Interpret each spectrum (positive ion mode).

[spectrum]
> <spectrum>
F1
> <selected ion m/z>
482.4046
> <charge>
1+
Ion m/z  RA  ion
103.0753  100  C5H11O2+
59.0496  80  C3H7O+
89.0597  64
71.0858  35  C5H11+
57.0703  34  C4H9+
147.1015  33  C7H15O3+
114.1277  32
85.1012  25  C6H13+
133.0860  22
58.0656  16
482.4101  12  precursor
297.1898  12  C13H29O7+ loss of C12H27N
257.2470  11  C16H33O2+
177.1123  10
80.9482  10
73.0653  9  C4H9O+
100.1125  7
117.0912  6  C6H13O2+
Ion formula C25H56NO7+; adduct and structure open. Class: Organooxygen compounds. It comes off at 321 s.

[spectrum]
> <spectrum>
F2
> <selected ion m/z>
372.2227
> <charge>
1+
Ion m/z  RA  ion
89.0597  100  C4H9O2+
133.0860  70  C6H13O3+
73.0286  64  C3H5O2+
327.2012  28  C14H31O8+ loss of CH3NO
177.1124  15  C8H17O4+ loss of C7H17NO5
80.9481  7
355.1960  6  C15H31O9+ loss of NH3
C15H34NO9+; most likely C15H30O9 as [M+NH4]+. No structure assigned. Class: Carboxylic acids and derivatives. It comes off at 349 s.
Chance of each structure for C15H30O9 [M+NH4]+: 22% O=COCCOCCOCCOCCOCCOCCOCCO (in silico) | 5% O=C(O)CCOCCOCCOCCOCCOCCOCCO | 73% other

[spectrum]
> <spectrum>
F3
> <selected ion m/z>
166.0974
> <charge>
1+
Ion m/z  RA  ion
124.0869  100  C6H10N3+ loss of C2H2O
166.0975  67  precursor
84.0445  16  C4H6NO+ loss of C4H6N2
149.0710  15  C8H9N2O+ loss of NH3
125.0709  11  C6H9N2O+ loss of C2H3N
125.0821  9
148.0867  6  C8H10N3+ loss of H2O
Ion formula C8H12N3O+; adduct and structure open. It comes off at 370 s.

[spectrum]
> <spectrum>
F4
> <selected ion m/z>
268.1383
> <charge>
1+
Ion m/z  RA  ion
73.0287  100  C3H5O2+ loss of C7H17NO5
195.1230  25  C8H19O5+ loss of C2H3NO2
89.0596  22  C4H9O2+ loss of C6H13NO5
133.0861  16  C6H13O3+ loss of C4H9NO4
98.9842  14
223.1178  10  C9H19O6+ loss of CH3NO
177.1123  6  C8H17O4+ loss of C2H5NO3
184.0245  5
107.0700  4  C4H11O3+ loss of C6H11NO4
C10H22NO7+; most likely C10H18O7 as [M+NH4]+. No structure assigned. Class: Carboxylic acids and derivatives. It comes off at 373 s.
Chance of each structure for C10H18O7 [M+NH4]+: 44% 2-[2-[2-(2-formyloxyethoxy)ethoxy]ethoxy]ethyl formate, O=COCCOCCOCCOCCOC=O | 6% O=CC(=O)OCCOCCOCCOCCO (in silico) | 50% other

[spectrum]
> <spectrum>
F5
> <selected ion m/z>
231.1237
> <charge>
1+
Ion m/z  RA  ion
231.1238  100  precursor
150.0658  15  C7H8N3O+ loss of C5H7N
107.0602  12  C6H7N2+ loss of C6H8N2O
148.0869  10  C8H10N3+ loss of C4H5NO
149.0710  7  C8H9N2O+ loss of C4H6N2
165.9624  6
190.0974  6  C10H12N3O+ loss of C2H3N
83.0604  5  C4H7N2+ loss of C8H8N2O
125.0708  5  C6H9N2O+ loss of C6H6N2
167.9617  5
121.9726  4
189.1135  4  C10H13N4+ loss of C2H2O
82.0651  4  C5H8N+ loss of C7H7N3O
123.9720  2
126.0556  1
130.0247  1
124.0873  1  C6H10N3+ loss of C6H5NO
172.0861  1  C10H10N3+ loss of C2H5NO
Ion formula C12H15N4O+; adduct and structure open. It comes off at 385 s.

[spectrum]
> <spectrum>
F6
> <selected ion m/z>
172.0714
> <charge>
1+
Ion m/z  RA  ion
130.0611  100  C4H8N3O2+ loss of C2H2O
89.0710  12  C3H9N2O+ loss of C3HNO2
72.0446  9  C3H6NO+ loss of C3H4N2O2
C6H10N3O3+; most likely C6H9N3O3 as [M+H]+. No structure assigned. It comes off at 406 s.

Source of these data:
Source given for the study: environmental samples
MS platform: Q Exactive
Preparation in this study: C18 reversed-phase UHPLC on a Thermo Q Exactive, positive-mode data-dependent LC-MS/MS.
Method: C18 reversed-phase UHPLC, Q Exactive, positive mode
Dataset: EMP 500 Metabolomics
Keywords: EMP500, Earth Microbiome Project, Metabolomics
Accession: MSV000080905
